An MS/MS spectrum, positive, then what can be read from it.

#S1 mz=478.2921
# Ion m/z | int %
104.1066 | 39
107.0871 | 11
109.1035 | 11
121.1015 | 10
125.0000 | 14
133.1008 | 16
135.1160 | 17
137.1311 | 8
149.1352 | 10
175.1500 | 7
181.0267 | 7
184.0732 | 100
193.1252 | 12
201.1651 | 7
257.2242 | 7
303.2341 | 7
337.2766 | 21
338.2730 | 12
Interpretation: Ion formula C23H45NO7P+; adduct and structure open. Class: Glycerophospholipids. Estimated probability 0.93. Retention 3.4 min.

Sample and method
Organism: Mus musculus
Mass spectrometer: impact
Genotype: ApoE knockout
Material: feces
Data set: ApoE-Knockout Mice Hypoxia Antibiotics
Tags: Fecal, Mouse, Hypoxia
Repository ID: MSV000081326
